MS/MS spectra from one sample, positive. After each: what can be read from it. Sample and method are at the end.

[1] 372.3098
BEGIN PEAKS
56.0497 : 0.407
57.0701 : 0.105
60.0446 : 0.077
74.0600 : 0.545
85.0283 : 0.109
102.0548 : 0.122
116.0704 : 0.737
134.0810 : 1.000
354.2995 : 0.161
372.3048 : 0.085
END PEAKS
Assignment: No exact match. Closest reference: a known compound, CCCCCCCCCCCCCCCC(=O)NC(CCO)C(=O)O ([M+H]+ 358.2952), shifted by +14.0157 (+CH2). 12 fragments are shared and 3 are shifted. So [M+H]+ of C21H41NO4. Most simply one more CH2 (methylated form or homolog), position undetermined. Treat the relationship as a lead only. tR 194 s.
Peak assignments: 56.0497 C3H6N+; 57.0701 C4H9+; 74.0600 C3H8NO+; 102.0548 C4H8NO2+; 116.0704 C5H10NO2+; 134.0810 C5H12NO3+; 354.2995 C21H40NO3+

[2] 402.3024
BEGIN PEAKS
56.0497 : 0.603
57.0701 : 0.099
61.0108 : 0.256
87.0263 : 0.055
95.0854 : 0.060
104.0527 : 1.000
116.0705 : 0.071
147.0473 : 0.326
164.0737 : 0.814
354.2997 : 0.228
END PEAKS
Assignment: Likely formula C22H43NO3S ([M+H]+, ion C22H44NO3S+). tR 202 s.
Chance of each structure for C22H43NO3S [M+H]+: CCCCCCCCCCCCCCCC(=O)NC(CCSC)C(=O)OC (in silico): 0.23; none of these: 0.77
Peak assignments: 56.0497 C3H6N+; 57.0701 C4H9+; 61.0108 C2H5S+; 87.0263 C4H7S+; 95.0854 C7H11+; 104.0527 C4H10NS+; 116.0705 C5H10NO2+; 147.0473 C6H11O2S+; 164.0737 C6H14NO2S+; 354.2997 C21H40NO3+

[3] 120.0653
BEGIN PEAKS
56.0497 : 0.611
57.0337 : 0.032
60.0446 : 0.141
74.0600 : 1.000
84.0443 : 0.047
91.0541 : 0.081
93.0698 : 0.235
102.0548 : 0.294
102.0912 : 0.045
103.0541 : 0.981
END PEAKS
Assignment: Likely formula C4H9NO3 ([M+H]+, ion C4H10NO3+). tR 208 s.
Chance of each structure for C4H9NO3 [M+H]+: threonine, CC(O)C(N)C(=O)O: 0.47; O=C(O)CNCCO: 0.07; none of these: 0.46
Peak assignments: 56.0497 C3H6N+; 60.0446 C2H6NO+; 74.0600 C3H8NO+; 84.0443 C4H6NO+; 102.0548 C4H8NO2+

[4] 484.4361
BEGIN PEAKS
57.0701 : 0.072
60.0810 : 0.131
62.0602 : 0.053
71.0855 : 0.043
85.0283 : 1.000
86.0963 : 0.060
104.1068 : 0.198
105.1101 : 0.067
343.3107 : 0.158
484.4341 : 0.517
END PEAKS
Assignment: Fragments are those of a acylcarnitine. Mass fits CAR 22:0, C29H57NO4, as [M+H]+. tR 191 s.
Peak assignments: 57.0701 C4H9+; 60.0810 C3H10N+; 62.0602 C2H8NO+; 71.0855 C5H11+; 85.0283 C4H5O2+; 86.0963 C5H12N+; 104.1068 C5H14NO+; 484.4341 C29H58NO4+ (precursor)

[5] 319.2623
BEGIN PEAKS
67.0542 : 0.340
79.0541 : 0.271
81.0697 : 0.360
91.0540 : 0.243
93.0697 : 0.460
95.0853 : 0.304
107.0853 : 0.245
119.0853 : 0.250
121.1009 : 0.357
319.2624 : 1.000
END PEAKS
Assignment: The ion is C21H35O2+. tR 205 s.
Peak assignments: 67.0542 C5H7+; 79.0541 C6H7+; 81.0697 C6H9+; 91.0540 C7H7+; 93.0697 C7H9+; 95.0853 C7H11+; 107.0853 C8H11+; 119.0853 C9H11+; 121.1009 C9H13+; 319.2624 C21H35O2+ (precursor)

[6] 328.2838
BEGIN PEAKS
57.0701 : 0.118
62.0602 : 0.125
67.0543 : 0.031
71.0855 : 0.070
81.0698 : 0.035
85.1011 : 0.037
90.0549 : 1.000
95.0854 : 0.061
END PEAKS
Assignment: Neutral formula C19H37NO3 ([M+H]+); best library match Ala-C16:0, SMILES CCCCCCCCCCCCCCCC(=O)NC(C)C(=O)O. The spectrum does not place double bonds or branches. tR 195 s.
Peak assignments: 57.0701 C4H9+; 62.0602 C2H8NO+; 67.0543 C5H7+; 71.0855 C5H11+; 81.0698 C6H9+; 85.1011 C6H13+; 90.0549 C3H8NO2+; 95.0854 C7H11+

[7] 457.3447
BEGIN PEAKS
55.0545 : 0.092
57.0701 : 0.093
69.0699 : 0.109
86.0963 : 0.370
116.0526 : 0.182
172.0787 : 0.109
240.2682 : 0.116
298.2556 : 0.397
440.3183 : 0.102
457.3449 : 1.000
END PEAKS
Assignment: Likely formula C25H48N2O3S ([M+H]+, ion C25H49N2O3S+). tR 205 s.
Peak assignments: 55.0545 C4H7+; 57.0701 C4H9+; 69.0699 C5H9+; 86.0963 C5H12N+; 116.0526 C5H10NS+; 172.0787 C8H14NOS+; 240.2682 C16H34N+; 298.2556 C18H36NS+; 440.3183 C25H46NO3S+; 457.3449 C25H49N2O3S+ (precursor)

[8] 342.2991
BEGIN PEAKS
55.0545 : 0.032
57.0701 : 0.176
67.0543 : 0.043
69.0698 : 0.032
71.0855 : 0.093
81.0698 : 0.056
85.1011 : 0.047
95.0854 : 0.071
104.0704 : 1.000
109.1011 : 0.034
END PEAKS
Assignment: Likely formula C20H39NO3 ([M+H]+, ion C20H40NO3+). tR 199 s.
Peak assignments: 57.0701 C4H9+; 67.0543 C5H7+; 71.0855 C5H11+; 81.0698 C6H9+; 85.1011 C6H13+; 95.0854 C7H11+; 104.0704 C4H10NO2+

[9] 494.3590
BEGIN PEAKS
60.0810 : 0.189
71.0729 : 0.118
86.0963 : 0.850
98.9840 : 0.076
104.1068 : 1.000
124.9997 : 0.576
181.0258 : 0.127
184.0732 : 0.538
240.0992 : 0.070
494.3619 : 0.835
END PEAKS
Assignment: [M+H]+ of LPC O-17:1, C25H52NO6P. tR 184 s.
Peak assignments: 60.0810 C3H10N+; 86.0963 C5H12N+; 98.9840 H4O4P+; 104.1068 C5H14NO+; 124.9997 C2H6O4P+; 181.0258 C5H10O5P+; 184.0732 C5H15NO4P+; 240.0992 C8H19NO5P+; 494.3619 C25H53NO6P+ (precursor)

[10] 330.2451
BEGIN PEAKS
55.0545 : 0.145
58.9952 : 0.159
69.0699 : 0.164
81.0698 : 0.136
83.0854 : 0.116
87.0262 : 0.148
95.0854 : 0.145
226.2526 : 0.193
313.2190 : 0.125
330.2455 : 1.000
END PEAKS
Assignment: Likely formula C18H35NO2S ([M+H]+, ion C18H36NO2S+). tR 209 s.
Chance of each structure for C18H35NO2S [M+H]+: CCCCCCCCCCCCCCC1NC(C(=O)O)CS1 (in silico): 0.21; none of these: 0.79
Peak assignments: 55.0545 C4H7+; 58.9952 C2H3S+; 69.0699 C5H9+; 81.0698 C6H9+; 83.0854 C6H11+; 87.0262 C4H7S+; 95.0854 C7H11+; 226.2526 C15H32N+; 313.2190 C18H33O2S+; 330.2455 C18H36NO2S+ (precursor)

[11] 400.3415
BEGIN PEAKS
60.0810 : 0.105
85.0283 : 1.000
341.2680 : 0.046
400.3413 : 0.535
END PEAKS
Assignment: The ion is C23H46NO4+. tR 188 s.
Peak assignments: 60.0810 C3H10N+; 85.0283 C4H5O2+; 341.2680 C20H37O4+; 400.3413 C23H46NO4+ (precursor)

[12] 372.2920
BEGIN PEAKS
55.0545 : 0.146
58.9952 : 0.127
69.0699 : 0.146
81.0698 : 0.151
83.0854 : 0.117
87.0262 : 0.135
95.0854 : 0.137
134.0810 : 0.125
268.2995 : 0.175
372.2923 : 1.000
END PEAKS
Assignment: Likely formula C21H41NO2S ([M+H]+, ion C21H42NO2S+). tR 197 s.
Chance of each structure for C21H41NO2S [M+H]+: CCCCCCCCCCCCCCCCCC1NC(C(=O)O)CS1 (in silico): 0.20; none of these: 0.80
Peak assignments: 55.0545 C4H7+; 58.9952 C2H3S+; 69.0699 C5H9+; 81.0698 C6H9+; 83.0854 C6H11+; 87.0262 C4H7S+; 95.0854 C7H11+; 268.2995 C18H38N+; 372.2923 C21H42NO2S+ (precursor)

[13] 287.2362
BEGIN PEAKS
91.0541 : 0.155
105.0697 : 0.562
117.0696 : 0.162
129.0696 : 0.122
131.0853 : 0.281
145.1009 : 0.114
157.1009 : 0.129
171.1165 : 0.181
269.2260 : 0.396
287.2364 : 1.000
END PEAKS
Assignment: The ion is C20H31O+. tR 206 s.
Peak assignments: 91.0541 C7H7+; 105.0697 C8H9+; 117.0696 C9H9+; 129.0696 C10H9+; 131.0853 C10H11+; 145.1009 C11H13+; 157.1009 C12H13+; 171.1165 C13H15+; 269.2260 C20H29+; 287.2364 C20H31O+ (precursor)

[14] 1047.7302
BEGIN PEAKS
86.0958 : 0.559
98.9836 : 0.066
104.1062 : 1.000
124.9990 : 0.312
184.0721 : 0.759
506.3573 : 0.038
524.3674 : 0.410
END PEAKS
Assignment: The ion is C52H109N2O14P2+. tR 185 s.
Peak assignments: 86.0958 C5H12N+; 98.9836 H4O4P+; 104.1062 C5H14NO+; 124.9990 C2H6O4P+; 184.0721 C5H15NO4P+

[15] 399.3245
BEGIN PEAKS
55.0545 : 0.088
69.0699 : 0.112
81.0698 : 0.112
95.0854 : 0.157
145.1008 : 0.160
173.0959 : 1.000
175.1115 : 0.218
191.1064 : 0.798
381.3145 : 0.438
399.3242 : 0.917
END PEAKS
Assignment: Likely formula C27H42O2 ([M+H]+, ion C27H43O2+). tR 201 s.
Chance of each structure for C27H42O2 [M+H]+: CC(C)CCCC(C)C1CCC2C3=C(CCC21C)C1(C)CCC(O)CC1=CC3=O: 0.44; CC1=C(C=CC2=CCCC3(C)C2CCC3C(C)CCCC(C)C)CC(O)CC1=O: 0.07; none of these: 0.49
Peak assignments: 55.0545 C4H7+; 69.0699 C5H9+; 81.0698 C6H9+; 95.0854 C7H11+; 145.1008 C11H13+; 173.0959 C12H13O+; 175.1115 C12H15O+; 191.1064 C12H15O2+; 381.3145 C27H41O+; 399.3242 C27H43O2+ (precursor)

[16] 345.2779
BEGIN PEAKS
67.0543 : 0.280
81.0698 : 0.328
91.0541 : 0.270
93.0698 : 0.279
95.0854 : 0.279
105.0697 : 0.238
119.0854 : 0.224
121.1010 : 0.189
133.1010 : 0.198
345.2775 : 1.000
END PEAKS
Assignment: The ion is C23H37O2+. tR 210 s.
Peak assignments: 67.0543 C5H7+; 81.0698 C6H9+; 91.0541 C7H7+; 93.0698 C7H9+; 95.0854 C7H11+; 105.0697 C8H9+; 119.0854 C9H11+; 121.1010 C9H13+; 133.1010 C10H13+; 345.2775 C23H37O2+ (precursor)

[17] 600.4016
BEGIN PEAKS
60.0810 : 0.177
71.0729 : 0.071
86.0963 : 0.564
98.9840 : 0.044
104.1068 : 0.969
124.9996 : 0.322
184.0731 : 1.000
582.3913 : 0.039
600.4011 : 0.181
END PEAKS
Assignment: Fragments are those of a lysophosphatidylcholine. Mass fits LPC 24:4, C32H58NO7P, as [M+H]+. tR 185 s.
Peak assignments: 60.0810 C3H10N+; 86.0963 C5H12N+; 98.9840 H4O4P+; 104.1068 C5H14NO+; 124.9996 C2H6O4P+; 184.0731 C5H15NO4P+; 600.4011 C32H59NO7P+ (precursor)

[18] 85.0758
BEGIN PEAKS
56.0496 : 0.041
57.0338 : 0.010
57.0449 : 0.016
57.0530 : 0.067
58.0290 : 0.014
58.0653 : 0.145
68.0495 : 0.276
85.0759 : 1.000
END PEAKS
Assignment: Unknown. tR 210 s.

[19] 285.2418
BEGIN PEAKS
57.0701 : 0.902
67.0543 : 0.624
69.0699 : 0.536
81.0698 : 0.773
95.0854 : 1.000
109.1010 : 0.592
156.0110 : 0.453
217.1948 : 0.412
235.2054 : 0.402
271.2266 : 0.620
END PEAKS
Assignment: Likely formula C17H32O3 ([M+H]+, ion C17H33O3+). tR 192 s.
Chance of each structure for C17H32O3 [M+H]+: methyl 9-oxo-hexadecanoate, CCCCCCCC(=O)CCCCCCCC(=O)OC: 0.31; methyl 12-oxohexadecanoate, CCCCC(=O)CCCCCCCCCCC(=O)OC: 0.08; none of these: 0.61
Peak assignments: 57.0701 C4H9+; 67.0543 C5H7+; 69.0699 C5H9+; 81.0698 C6H9+; 95.0854 C7H11+; 109.1010 C8H13+; 217.1948 C16H25+; 235.2054 C16H27O+; 271.2266 C16H31O3+

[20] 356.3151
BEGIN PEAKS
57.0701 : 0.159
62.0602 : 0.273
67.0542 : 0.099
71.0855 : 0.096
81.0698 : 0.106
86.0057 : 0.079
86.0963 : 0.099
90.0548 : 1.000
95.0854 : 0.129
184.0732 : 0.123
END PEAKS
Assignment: Likely formula C21H41NO3 ([M+H]+, ion C21H42NO3+). tR 205 s.
Chance of each structure for C21H41NO3 [M+H]+: N-Stearoyl alanine, CCCCCCCCCCCCCCCCCC(=O)NC(C)C(=O)O: 0.27; 2-[methyl(octadecanoyl)amino]acetic acid, CCCCCCCCCCCCCCCCCC(=O)N(C)CC(=O)O: 0.16; none of these: 0.57
Peak assignments: 57.0701 C4H9+; 62.0602 C2H8NO+; 67.0542 C5H7+; 71.0855 C5H11+; 81.0698 C6H9+; 86.0963 C5H12N+; 90.0548 C3H8NO2+; 95.0854 C7H11+

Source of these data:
Organism or sample type: Mus musculus
MS platform: Q Exactive
Stomach position: left
Material: stomach tissue
Health: Chagas disease (infected)
Method: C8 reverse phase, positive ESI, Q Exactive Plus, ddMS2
Time: 89 days
Dataset: Mice GIMap Stomach Positive
